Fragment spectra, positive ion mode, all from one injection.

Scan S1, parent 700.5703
264.268:100[C18H34N+] 265.271:24 520.510:14[C34H66NO2+] 282.279:13[C18H36NO+] 252.268:10[C17H34N+] 682.562:8[C40H76NO7+ (loss of H2O)] 365.104:6 521.513:5 283.283:5 236.237:4[C16H30N+] 502.496:4 683.561:3 253.270:3 559.477:3 384.327:2 503.508:2 504.510:2
ID: hexosylceramide; HexCer 18:1;O2/16:0; C40H77NO8; [M+H]+. Retention time: 10.5 min.

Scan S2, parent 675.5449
184.074:100[C5H15NO4P+] 505.388:21 507.369:12 506.392:6 508.372:5 185.077:4 186.078:3
ID: Level 3: SM 32:1;O2 | C37H75N2O6P | [M+H]+. Retention time: 10.5 min.

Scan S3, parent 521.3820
521.380:100[C29H54NaO6+ precursor] 327.249:21[C17H36NaO4+] 383.314:17 299.219:17[C15H32NaO4+] 355.286:15 384.319:13 349.236:10[C19H34NaO4+] 356.292:10 405.298:9[C23H42NaO4+] 328.261:8 155.144:8[C10H19O+] 377.262:7 127.113:7 95.086:6[C7H11+]
ID: Ion C29H54NaO6+, likely [M+Na]+ of C29H54O6; structure open. Likely class: Glycerolipids. (p = 0.98). Retention time: 10.7 min.

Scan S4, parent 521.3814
521.380:100[C29H54NaO6+ precursor] 383.316:23[C23H43O4+] 299.221:15[C17H31O4+] 355.288:13 405.296:11[C23H42NaO4+] 271.190:11[C15H27O4+] 327.253:6[C19H35O4+] 99.081:5[C6H11O+] 321.203:5[C17H30NaO4+] 384.321:5 155.146:5 406.296:4 293.176:4 349.228:3 411.356:3 137.060:3[C8H9O2+] 127.111:3[C8H15O+] 377.265:3[C21H38NaO4+] 519.405:3 183.176:3 381.331:3
ID: Ion C29H54NaO6+, likely [M+Na]+ of C29H54O6; structure open. Likely class: Glycerolipids. (p = 0.97). Retention time: 10.8 min.

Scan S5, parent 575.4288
575.428:100[C33H60NaO6+ precursor] 271.190:11[C15H27O4+] 465.393:10[C29H53O4+] 409.331:7[C25H45O4+] 293.172:7[C15H26NaO4+] 487.376:6 466.402:4 431.312:3[C25H44NaO4+] 127.111:3[C8H15O+] 488.382:2 272.193:2 437.361:2 265.252:2[C18H33O+] 410.334:1 438.367:1 299.218:1[C15H32NaO4+] 135.116:1[C10H15+] 294.173:1 467.402:1 432.319:1 381.301:1[C23H41O4+] 375.254:1 95.086:1[C7H11+] 459.353:1 573.414:1 247.245:1 183.173:1 109.100:1[C8H13+]
ID: Ion C33H60NaO6+, likely [M+Na]+ of C33H60O6; structure open. Likely class: Glycerolipids. (p = 0.98). Retention time: 11.3 min.

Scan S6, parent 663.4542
495.267:100[C30H40O4P+] 551.329:74[C34H48O4P+] 607.392:42[C38H56O4P+ (loss of C4H8)] 496.270:33 439.204:29[C26H32O4P+] 552.333:26 608.396:21 663.454:16[C42H64O4P+ precursor] 440.206:8 383.141:6[C22H24O4P+] 497.272:5 553.333:4 609.398:4
ID: C42H63O4P, seen as [M+H]+. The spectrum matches Tris(2,4-di-tert-butylphenyl)phosphate, C(C)(C)(C)c1cc(C(C)(C)C)ccc1OP(=O)(Oc1ccc(C(C)(C)C)cc1C(C)(C)C)Oc1ccc(C(C)(C)C)cc1C(C)(C)C (MSI level 2). Isomers are not excluded. Retention time: 11.8 min.

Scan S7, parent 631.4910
631.489:100[C37H68NaO6+ precursor] 327.253:18[C19H35O4+] 493.429:9 349.235:8 459.341:4 437.363:4[C27H49O4+] 127.111:4[C8H15O+] 515.415:4 460.353:4 465.395:3[C29H53O4+] 467.398:3 355.278:3 411.350:3 155.149:3 466.405:3 383.315:3[C23H43O4+]
ID: Ion C37H68NaO6+, likely [M+Na]+ of C37H68O6; structure open. (p = 0.95). Retention time: 12.4 min.

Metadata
Source given for the study: food metagenome
Mass spectrometer: maXis
Material: beverage
Method: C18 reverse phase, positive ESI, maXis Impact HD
Extract: ethanol-water
Dataset: GFOP - Food - Plate1-26;28
